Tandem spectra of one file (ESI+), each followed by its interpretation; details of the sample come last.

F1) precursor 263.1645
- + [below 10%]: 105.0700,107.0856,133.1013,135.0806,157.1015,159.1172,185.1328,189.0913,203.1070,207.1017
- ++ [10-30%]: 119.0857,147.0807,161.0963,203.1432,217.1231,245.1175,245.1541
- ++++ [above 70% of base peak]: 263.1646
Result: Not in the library, but it fragments like parthenolide (C=C1C(=O)OC2C1CCC(C)=CCCC1(C)OC21) offset by +14.0157 = +CH2. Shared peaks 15, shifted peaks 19. That gives C16H22O3 ([M+H]+). The link is tentative. It comes off at 477 s.
Peak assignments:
- 263.1646 precursor
- 245.1541 C16H21O2+ loss of H2O
- 217.1231 C14H17O2+ loss of C2H6O
- 203.1432 C14H19O+ loss of C2H4O2
- 203.1070 C13H15O2+ loss of C3H8O
- 189.0913 C12H13O2+ loss of C4H10O
- 185.1328 C14H17+ loss of C2H6O3
- 161.0963 C11H13O+
- 159.1172 C12H15+
- 157.1015 C12H13+
- 147.0807 C10H11O+
- 135.0806 C9H11O+
- 133.1013 C10H13+
- 119.0857 C9H11+
- 107.0856 C8H11+
- 105.0700 C8H9+

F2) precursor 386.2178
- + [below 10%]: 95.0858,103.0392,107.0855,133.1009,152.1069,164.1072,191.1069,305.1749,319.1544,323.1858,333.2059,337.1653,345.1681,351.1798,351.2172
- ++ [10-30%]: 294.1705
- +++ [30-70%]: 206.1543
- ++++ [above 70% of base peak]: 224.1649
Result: Composition C19H32NO7+; not identified further. It comes off at 468 s.
Peak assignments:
- 351.1798 C19H27O6+ loss of H2O + NH3
- 294.1705 C16H24NO4+ loss of C3H8O3
- 224.1649 C13H22NO2+
- 206.1543 C13H20NO+
- 164.1072 C10H14NO+
- 103.0392 C4H7O3+

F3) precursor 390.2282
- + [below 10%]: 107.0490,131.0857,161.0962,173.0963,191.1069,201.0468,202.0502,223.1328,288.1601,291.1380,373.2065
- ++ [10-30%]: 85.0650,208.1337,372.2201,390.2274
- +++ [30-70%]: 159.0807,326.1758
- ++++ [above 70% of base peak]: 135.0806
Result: Composition C22H32NO5+; not identified further. Class: Benzene and substituted derivatives. It comes off at 451 s.
Peak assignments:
- 390.2274 precursor
- 326.1758 C20H24NO3+ loss of C2H8O2
- 291.1380 C20H19O2+ loss of C2H13NO3
- 288.1601 C17H22NO3+
- 223.1328 C13H19O3+
- 208.1337 C12H18NO2+
- 202.0502 C11H8NO3+
- 173.0963 C12H13O+
- 161.0962 C11H13O+
- 159.0807 C11H11O+
- 135.0806 C9H11O+
- 85.0650 C5H9O+

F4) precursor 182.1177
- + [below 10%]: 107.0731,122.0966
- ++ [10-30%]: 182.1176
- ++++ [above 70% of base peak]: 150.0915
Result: Likely formula C10H15NO2 ([M+H]+, ion C10H16NO2+). Class: Pyridines and derivatives. It comes off at 419 s.
Peak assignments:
- 182.1176 precursor
- 150.0915 C9H12NO+ loss of CH4O
- 122.0966 C8H12N+ loss of C2H4O2

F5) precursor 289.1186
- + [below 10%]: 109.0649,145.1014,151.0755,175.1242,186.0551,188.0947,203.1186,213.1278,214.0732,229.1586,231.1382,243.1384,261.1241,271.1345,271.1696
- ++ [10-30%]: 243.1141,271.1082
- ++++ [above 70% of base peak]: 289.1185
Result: Likely formula C15H16N2O4 ([M+H]+, ion C15H17N2O4+). It comes off at 458 s.
Peak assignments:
- 289.1185 precursor
- 271.1082 C15H15N2O3+ loss of H2O
- 261.1241 C14H17N2O3+ loss of CO
- 243.1141 C14H15N2O2+ loss of CH2O2
- 203.1186 C12H15N2O+ loss of C3H2O3
- 188.0947 C11H12N2O+•
- 186.0551 C11H8NO2+
- 151.0755 C9H11O2+
- 145.1014 C11H13+
- 109.0649 C7H9O+

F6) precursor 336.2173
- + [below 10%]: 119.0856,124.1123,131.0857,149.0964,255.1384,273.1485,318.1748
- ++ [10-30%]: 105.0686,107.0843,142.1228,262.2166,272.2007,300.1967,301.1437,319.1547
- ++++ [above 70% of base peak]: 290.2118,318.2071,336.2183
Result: Composition C19H30NO4+; not identified further. It comes off at 407 s.
Peak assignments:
- 336.2183 precursor
- 318.2071 C19H28NO3+ loss of H2O
- 300.1967 C19H26NO2+ loss of 2 H2O
- 290.2118 C18H28NO2+ loss of CH2O2
- 273.1485 C17H21O3+ loss of C2H9NO
- 272.2007 C18H26NO+ loss of CH2O2 + H2O
- 262.2166 C17H28NO+ loss of C2H2O3
- 255.1384 C17H19O2+ loss of C2H11NO2
- 149.0964 C10H13O+
- 142.1228 C8H16NO+
- 131.0857 C10H11+
- 124.1123 C8H14N+
- 119.0856 C9H11+

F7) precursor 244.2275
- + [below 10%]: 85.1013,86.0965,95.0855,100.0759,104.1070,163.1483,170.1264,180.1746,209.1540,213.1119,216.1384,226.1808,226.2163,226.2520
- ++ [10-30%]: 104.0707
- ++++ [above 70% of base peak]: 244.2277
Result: Likely formula C14H29NO2 ([M+H]+, ion C14H30NO2+). It comes off at 457 s.
Peak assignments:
- 244.2277 precursor
- 226.2163 C14H28NO+ loss of H2O
- 180.1746 C12H22N+ loss of C2H8O2
- 104.1070 C5H14NO+
- 104.0707 C4H10NO2+
- 86.0965 C5H12N+
- 85.1013 C6H13+
Ranked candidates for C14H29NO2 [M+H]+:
- 0.16 CCCCCCCCC(C)NCCCC(=O)O
- 0.84 not listed

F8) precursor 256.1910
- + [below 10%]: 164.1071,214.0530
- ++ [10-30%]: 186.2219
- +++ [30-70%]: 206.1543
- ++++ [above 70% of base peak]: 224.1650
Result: Likely formula C14H25NO3 ([M+H]+, ion C14H26NO3+). It comes off at 480 s.
Peak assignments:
- 224.1650 C13H22NO2+ loss of CH4O
- 206.1543 C13H20NO+ loss of CH6O2

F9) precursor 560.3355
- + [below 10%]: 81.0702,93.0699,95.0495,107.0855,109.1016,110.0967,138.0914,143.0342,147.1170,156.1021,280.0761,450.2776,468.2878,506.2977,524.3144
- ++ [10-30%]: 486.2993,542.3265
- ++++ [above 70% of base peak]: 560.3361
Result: Formula only (level 4): C28H50NO8P, [M+H]+. It comes off at 472 s.
Peak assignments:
- 560.3361 precursor
- 542.3265 C28H49NO7P+ loss of H2O
- 524.3144 C28H47NO6P+ loss of 2 H2O
- 486.2993 C25H45NO6P+ loss of C3H6O2
- 468.2878 C25H43NO5P+ loss of C3H8O3
- 450.2776 C25H41NO4P+
- 156.1021 C8H14NO2+
- 147.1170 C11H15+
- 143.0342 C6H7O4+
- 138.0914 C8H12NO+
- 110.0967 C7H12N+
- 109.1016 C8H13+
- 107.0855 C8H11+
- 95.0495 C6H7O+
- 93.0699 C7H9+
- 81.0702 C6H9+

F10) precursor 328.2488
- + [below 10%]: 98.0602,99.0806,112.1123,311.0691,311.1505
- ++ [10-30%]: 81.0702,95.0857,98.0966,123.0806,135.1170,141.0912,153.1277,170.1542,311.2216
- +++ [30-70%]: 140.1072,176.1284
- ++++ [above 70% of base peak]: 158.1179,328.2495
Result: Composition C18H34NO4+; not identified further. It comes off at 482 s.
Peak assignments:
- 328.2495 precursor
- 311.2216 C18H31O4+ loss of NH3
- 176.1284 C8H18NO3+
- 170.1542 C10H20NO+
- 158.1179 C8H16NO2+
- 153.1277 C10H17O+
- 141.0912 C8H13O2+
- 140.1072 C8H14NO+
- 135.1170 C10H15+
- 123.0806 C8H11O+
- 112.1123 C7H14N+
- 99.0806 C6H11O+
- 98.0966 C6H12N+
- 98.0602 C5H8NO+
- 95.0857 C7H11+
- 81.0702 C6H9+

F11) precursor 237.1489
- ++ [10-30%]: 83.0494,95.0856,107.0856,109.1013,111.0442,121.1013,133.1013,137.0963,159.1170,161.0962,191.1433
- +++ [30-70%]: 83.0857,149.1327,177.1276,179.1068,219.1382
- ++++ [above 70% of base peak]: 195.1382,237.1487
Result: Level 3: related to the [M+H-2H2O]+ ion of Dihydroartemisinin, CC1CCC2C(C)C(O)OC3OC4(C)CCC1C32OO4, with -C (-12.0000 Da). (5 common, 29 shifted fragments) That gives C14H21O3+. Treat the relationship as a lead only. It comes off at 495 s.
Peak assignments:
- 237.1487 precursor
- 219.1382 C14H19O2+ loss of H2O
- 191.1433 C13H19O+ loss of CH2O2
- 179.1068 C11H15O2+ loss of C3H6O
- 177.1276 C12H17O+ loss of C2H4O2
- 161.0962 C11H13O+ loss of C3H8O2
- 159.1170 C12H15+ loss of C2H6O3
- 149.1327 C11H17+ loss of C3H4O3
- 137.0963 C9H13O+
- 133.1013 C10H13+
- 121.1013 C9H13+
- 109.1013 C8H13+
- 107.0856 C8H11+
- 95.0856 C7H11+
- 83.0857 C6H11+
- 83.0494 C5H7O+

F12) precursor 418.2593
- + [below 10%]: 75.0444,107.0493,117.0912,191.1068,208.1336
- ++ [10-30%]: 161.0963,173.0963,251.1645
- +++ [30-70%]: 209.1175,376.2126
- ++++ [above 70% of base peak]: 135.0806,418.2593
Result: Composition C24H36NO5+; not identified further. Class: Benzene and substituted derivatives. It comes off at 446 s.
Peak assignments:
- 418.2593 precursor
- 376.2126 C21H30NO5+ loss of C3H6
- 251.1645 C15H23O3+
- 209.1175 C12H17O3+
- 208.1336 C12H18NO2+
- 191.1068 C12H15O2+
- 173.0963 C12H13O+
- 161.0963 C11H13O+
- 135.0806 C9H11O+
- 117.0912 C6H13O2+
- 107.0493 C7H7O+
- 75.0444 C3H7O2+

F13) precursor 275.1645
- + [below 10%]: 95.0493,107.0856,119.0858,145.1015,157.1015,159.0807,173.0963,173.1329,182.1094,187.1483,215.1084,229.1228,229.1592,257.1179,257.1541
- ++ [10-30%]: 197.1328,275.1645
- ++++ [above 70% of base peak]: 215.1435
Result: Composition C17H23O3+; not identified further. It comes off at 499 s.
Peak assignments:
- 275.1645 precursor
- 257.1541 C17H21O2+ loss of H2O
- 215.1435 C15H19O+ loss of C2H4O2
- 197.1328 C15H17+ loss of C2H6O3
- 173.0963 C12H13O+
- 159.0807 C11H11O+
- 145.1015 C11H13+
- 95.0493 C6H7O+

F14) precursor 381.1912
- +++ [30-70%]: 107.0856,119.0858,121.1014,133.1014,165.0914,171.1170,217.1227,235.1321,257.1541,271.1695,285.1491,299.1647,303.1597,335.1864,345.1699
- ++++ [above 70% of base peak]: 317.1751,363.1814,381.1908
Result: Likely formula C20H28O7 ([M+H]+, ion C20H29O7+). It comes off at 400 s.
Peak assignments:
- 381.1908 precursor
- 363.1814 C20H27O6+ loss of H2O
- 345.1699 C20H25O5+ loss of 2 H2O
- 335.1864 C19H27O5+ loss of CH2O2
- 317.1751 C19H25O4+ loss of CH2O2 + H2O
- 303.1597 C18H23O4+ loss of C2H6O3
- 299.1647 C19H23O3+ loss of CH6O4
- 285.1491 C18H21O3+ loss of C2H8O4
- 271.1695 C18H23O2+
- 257.1541 C17H21O2+
- 217.1227 C14H17O2+
- 171.1170 C13H15+
- 165.0914 C10H13O2+
- 133.1014 C10H13+
- 121.1014 C9H13+
- 119.0858 C9H11+
- 107.0856 C8H11+

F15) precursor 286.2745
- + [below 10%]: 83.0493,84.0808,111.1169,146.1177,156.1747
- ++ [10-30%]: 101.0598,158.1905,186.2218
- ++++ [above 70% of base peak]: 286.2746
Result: Likely formula C17H36NO2 ([M]+, ion C17H36NO2+). Class: Fatty Acyls. It comes off at 490 s.
Peak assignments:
- 286.2746 precursor
- 186.2218 C12H28N+
- 158.1905 C10H24N+
- 156.1747 C10H22N+
- 146.1177 C7H16NO2+
- 111.1169 C8H15+
- 101.0598 C5H9O2+
- 83.0493 C5H7O+
Ranked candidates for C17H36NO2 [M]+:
- 0.19 CCCCCCCCCC[N+](C)(C)CCCCC(=O)O (in silico)
- 0.81 not listed

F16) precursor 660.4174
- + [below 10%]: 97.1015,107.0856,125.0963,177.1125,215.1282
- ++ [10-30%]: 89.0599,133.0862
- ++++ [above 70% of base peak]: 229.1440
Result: Likely formula C30H58O14 ([M+NH4]+, ion C30H62NO14+). Class: Fatty Acyls. It comes off at 485 s.
Peak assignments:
- 229.1440 C12H21O4+
- 215.1282 C11H19O4+
- 133.0862 C6H13O3+
- 125.0963 C8H13O+
- 97.1015 C7H13+
- 89.0599 C4H9O2+
Ranked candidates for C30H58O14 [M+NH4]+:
- 0.07 COC(=O)CCCCCCCC(=O)OCCOCCOCCOCCOCCOCCOCCOCCOCCOCCO (in silico)
- 0.06 O=C(O)CCCCCCCCC(=O)OCCOCCOCCOCCOCCOCCOCCOCCOCCOCCO (in silico)
- 0.87 not listed

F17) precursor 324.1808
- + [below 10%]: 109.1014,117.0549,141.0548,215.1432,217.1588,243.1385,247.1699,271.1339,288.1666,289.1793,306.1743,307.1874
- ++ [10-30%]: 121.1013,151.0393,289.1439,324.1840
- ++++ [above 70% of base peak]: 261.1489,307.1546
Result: Composition C17H26NO5+; not identified further. It comes off at 412 s.
Peak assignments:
- 324.1840 precursor
- 307.1546 C17H23O5+ loss of NH3
- 289.1439 C17H21O4+ loss of H2O + NH3
- 261.1489 C16H21O3+ loss of CH5NO2
- 243.1385 C16H19O2+ loss of CH7NO3
- 217.1588 C15H21O+
- 215.1432 C15H19O+
- 151.0393 C8H7O3+
- 141.0548 C7H9O3+
- 121.1013 C9H13+
- 109.1014 C8H13+

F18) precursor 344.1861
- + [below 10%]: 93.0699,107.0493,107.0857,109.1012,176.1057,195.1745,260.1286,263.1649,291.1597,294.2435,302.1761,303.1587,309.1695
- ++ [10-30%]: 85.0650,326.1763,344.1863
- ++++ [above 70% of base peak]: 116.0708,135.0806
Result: Composition C20H26NO4+; not identified further. Class: Benzene and substituted derivatives. It comes off at 438 s.
Peak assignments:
- 344.1863 precursor
- 326.1763 C20H24NO3+ loss of H2O
- 291.1597 C17H23O4+ loss of C3H3N
- 263.1649 C16H23O3+ loss of C4H3NO
- 260.1286 C15H18NO3+ loss of C5H8O
- 135.0806 C9H11O+
- 116.0708 C5H10NO2+
- 107.0493 C7H7O+
- 85.0650 C5H9O+

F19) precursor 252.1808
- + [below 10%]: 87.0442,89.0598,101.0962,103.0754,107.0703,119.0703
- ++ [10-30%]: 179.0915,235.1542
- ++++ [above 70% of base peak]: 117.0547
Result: Composition C11H26NO5+; not identified further. Class: Carboxylic acids and derivatives. It comes off at 421 s.
Peak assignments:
- 235.1542 C11H23O5+ loss of NH3
- 179.0915 C7H15O5+ loss of C4H11N
- 117.0547 C5H9O3+
- 103.0754 C5H11O2+

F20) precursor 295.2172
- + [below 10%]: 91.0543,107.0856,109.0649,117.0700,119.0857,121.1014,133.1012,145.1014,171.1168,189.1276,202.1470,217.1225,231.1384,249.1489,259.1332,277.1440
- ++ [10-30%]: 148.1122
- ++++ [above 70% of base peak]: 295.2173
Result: Composition C20H27N2+; not identified further. It comes off at 412 s.
Peak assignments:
- 295.2173 precursor
- 202.1470 C13H18N2+•
- 171.1168 C13H15+
- 148.1122 C10H14N+
- 145.1014 C11H13+
- 133.1012 C10H13+
- 121.1014 C9H13+
- 119.0857 C9H11+
- 117.0700 C9H9+
- 107.0856 C8H11+
- 91.0543 C7H7+

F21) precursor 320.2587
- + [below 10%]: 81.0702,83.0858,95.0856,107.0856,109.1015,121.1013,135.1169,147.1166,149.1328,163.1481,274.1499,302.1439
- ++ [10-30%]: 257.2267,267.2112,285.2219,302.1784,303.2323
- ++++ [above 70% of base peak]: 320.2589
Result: Composition C20H34NO2+; not identified further. It comes off at 406 s.
Peak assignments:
- 320.2589 precursor
- 303.2323 C20H31O2+ loss of NH3
- 285.2219 C20H29O+ loss of H2O + NH3
- 267.2112 C20H27+ loss of 2 H2O + NH3
- 257.2267 C19H29+ loss of CH5NO2
- 163.1481 C12H19+
- 149.1328 C11H17+
- 147.1166 C11H15+
- 135.1169 C10H15+
- 121.1013 C9H13+
- 109.1015 C8H13+
- 107.0856 C8H11+
- 95.0856 C7H11+
- 83.0858 C6H11+
- 81.0702 C6H9+

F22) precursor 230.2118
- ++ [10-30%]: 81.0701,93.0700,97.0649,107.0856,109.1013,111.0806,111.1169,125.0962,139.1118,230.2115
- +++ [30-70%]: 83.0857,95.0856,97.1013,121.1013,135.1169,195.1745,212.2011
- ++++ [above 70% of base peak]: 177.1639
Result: Composition C13H28NO2+; not identified further. Class: Fatty Acyls. It comes off at 456 s.
Peak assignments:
- 230.2115 precursor
- 212.2011 C13H26NO+ loss of H2O
- 195.1745 C13H23O+ loss of H2O + NH3
- 177.1639 C13H21+ loss of 2 H2O + NH3
- 135.1169 C10H15+ loss of C3H13NO2
- 125.0962 C8H13O+
- 121.1013 C9H13+
- 111.1169 C8H15+
- 111.0806 C7H11O+
- 109.1013 C8H13+
- 107.0856 C8H11+
- 97.1013 C7H13+
- 97.0649 C6H9O+
- 95.0856 C7H11+
- 93.0700 C7H9+
- 83.0857 C6H11+
- 81.0701 C6H9+

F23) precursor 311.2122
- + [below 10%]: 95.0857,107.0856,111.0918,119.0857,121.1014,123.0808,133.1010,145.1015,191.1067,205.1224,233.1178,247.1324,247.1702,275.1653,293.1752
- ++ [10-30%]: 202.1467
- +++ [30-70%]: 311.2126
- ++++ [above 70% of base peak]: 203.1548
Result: Composition C20H27N2O+; not identified further. It comes off at 438 s.
Peak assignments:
- 311.2126 precursor
- 203.1548 C13H19N2+
- 202.1467 C13H18N2+•
- 145.1015 C11H13+
- 133.1010 C10H13+
- 123.0808 C8H11O+
- 121.1014 C9H13+
- 119.0857 C9H11+
- 111.0918 C6H11N2+
- 107.0856 C8H11+
- 95.0857 C7H11+

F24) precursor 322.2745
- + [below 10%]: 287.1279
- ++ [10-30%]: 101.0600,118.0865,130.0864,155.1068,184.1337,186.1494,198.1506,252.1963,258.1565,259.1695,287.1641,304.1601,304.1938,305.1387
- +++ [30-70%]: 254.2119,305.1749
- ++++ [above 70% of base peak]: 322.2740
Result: Composition C20H36NO2+; not identified further. It comes off at 445 s.
Peak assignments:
- 322.2740 precursor
- 254.2119 C15H28NO2+ loss of C5H8
- 252.1963 C15H26NO2+ loss of C5H10
- 186.1494 C10H20NO2+
- 184.1337 C10H18NO2+
- 155.1068 C9H15O2+
- 130.0864 C6H12NO2+
- 118.0865 C5H12NO2+
- 101.0600 C5H9O2+

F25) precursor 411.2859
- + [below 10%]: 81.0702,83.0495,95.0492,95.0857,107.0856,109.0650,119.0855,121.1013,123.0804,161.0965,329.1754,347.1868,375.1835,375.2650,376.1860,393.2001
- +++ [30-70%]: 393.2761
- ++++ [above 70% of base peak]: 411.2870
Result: Ion formula probably C22H39N2O5+. It comes off at 405 s.
Peak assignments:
- 411.2870 precursor
- 393.2761 C22H37N2O4+ loss of H2O
- 375.2650 C22H35N2O3+ loss of 2 H2O
- 161.0965 C11H13O+
- 123.0804 C8H11O+
- 121.1013 C9H13+
- 119.0855 C9H11+
- 109.0650 C7H9O+
- 107.0856 C8H11+
- 95.0857 C7H11+
- 95.0492 C6H7O+
- 83.0495 C5H7O+
- 81.0702 C6H9+

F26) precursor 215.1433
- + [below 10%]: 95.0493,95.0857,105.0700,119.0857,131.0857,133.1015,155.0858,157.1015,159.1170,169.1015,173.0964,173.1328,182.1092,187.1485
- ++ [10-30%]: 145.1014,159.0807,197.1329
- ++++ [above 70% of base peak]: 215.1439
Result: Composition C15H19O+; not identified further. Class: Prenol lipids. It comes off at 499 s.
Peak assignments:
- 215.1439 precursor
- 197.1329 C15H17+ loss of H2O
- 187.1485 C14H19+ loss of CO
- 182.1092 C14H14+•
- 173.1328 C13H17+ loss of C2H2O
- 173.0964 C12H13O+ loss of C3H6
- 169.1015 C13H13+ loss of C2H6O
- 159.1170 C12H15+ loss of C3H4O
- 159.0807 C11H11O+ loss of C4H8
- 157.1015 C12H13+ loss of C3H6O
- 155.0858 C12H11+ loss of C3H8O
- 145.1014 C11H13+ loss of C4H6O
- 133.1015 C10H13+ loss of C5H6O
- 131.0857 C10H11+ loss of C5H8O
- 119.0857 C9H11+ loss of C6H8O
- 105.0700 C8H9+
- 95.0857 C7H11+
- 95.0493 C6H7O+

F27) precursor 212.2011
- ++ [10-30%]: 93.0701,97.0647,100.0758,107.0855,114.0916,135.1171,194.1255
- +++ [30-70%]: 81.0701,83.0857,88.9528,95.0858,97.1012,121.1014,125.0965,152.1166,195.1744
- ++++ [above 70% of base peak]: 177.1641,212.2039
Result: Composition C13H26NO+; not identified further. It comes off at 457 s.
Peak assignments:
- 195.1744 C13H23O+ loss of NH3
- 177.1641 C13H21+ loss of H2O + NH3
- 135.1171 C10H15+ loss of C3H11NO
- 125.0965 C8H13O+ loss of C5H13N
- 114.0916 C6H12NO+ loss of C7H14
- 107.0855 C8H11+
- 100.0758 C5H10NO+
- 97.1012 C7H13+
- 97.0647 C6H9O+
- 95.0858 C7H11+
- 93.0701 C7H9+
- 83.0857 C6H11+
- 81.0701 C6H9+

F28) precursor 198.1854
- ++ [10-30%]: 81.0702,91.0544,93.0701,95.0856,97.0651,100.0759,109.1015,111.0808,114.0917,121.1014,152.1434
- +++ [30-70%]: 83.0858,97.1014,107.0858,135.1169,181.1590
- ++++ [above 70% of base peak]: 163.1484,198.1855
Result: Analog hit: 3-hydroxylauric acid | CCCCCCCCCC(O)CC(=O)O | [M+H-H2O]+ | delta -0.9840 | +HN -O. 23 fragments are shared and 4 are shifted. Ion formula C12H24NO+. Probably O replaced by NH (such as acid to amide); the site is not known. Treat the relationship as a lead only. It comes off at 445 s.
Peak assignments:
- 198.1855 precursor
- 181.1590 C12H21O+ loss of NH3
- 163.1484 C12H19+ loss of H2O + NH3
- 135.1169 C10H15+ loss of C2H9NO
- 121.1014 C9H13+ loss of C3H11NO
- 114.0917 C6H12NO+ loss of C6H12
- 111.0808 C7H11O+ loss of C5H13N
- 109.1015 C8H13+ loss of C4H11NO
- 107.0858 C8H11+ loss of C4H13NO
- 100.0759 C5H10NO+ loss of C7H14
- 97.1014 C7H13+
- 97.0651 C6H9O+
- 95.0856 C7H11+
- 93.0701 C7H9+
- 83.0858 C6H11+
- 81.0702 C6H9+

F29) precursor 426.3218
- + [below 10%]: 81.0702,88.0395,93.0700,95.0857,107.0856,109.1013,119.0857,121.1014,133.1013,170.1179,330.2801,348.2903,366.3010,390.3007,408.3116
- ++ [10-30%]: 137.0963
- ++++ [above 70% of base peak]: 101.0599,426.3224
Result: Composition C24H44NO5+; not identified further. It comes off at 473 s.
Peak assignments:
- 426.3224 precursor
- 408.3116 C24H42NO4+ loss of H2O
- 366.3010 C22H40NO3+ loss of C2H4O2
- 348.2903 C22H38NO2+ loss of C2H6O3
- 330.2801 C22H36NO+ loss of C2H8O4
- 170.1179 C9H16NO2+
- 137.0963 C9H13O+
- 121.1014 C9H13+
- 109.1013 C8H13+
- 107.0856 C8H11+
- 101.0599 C5H9O2+
- 95.0857 C7H11+
- 93.0700 C7H9+
- 88.0395 C3H6NO2+
- 81.0702 C6H9+

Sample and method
Source given for the study: environmental samples
MS platform: Q Exactive
Material: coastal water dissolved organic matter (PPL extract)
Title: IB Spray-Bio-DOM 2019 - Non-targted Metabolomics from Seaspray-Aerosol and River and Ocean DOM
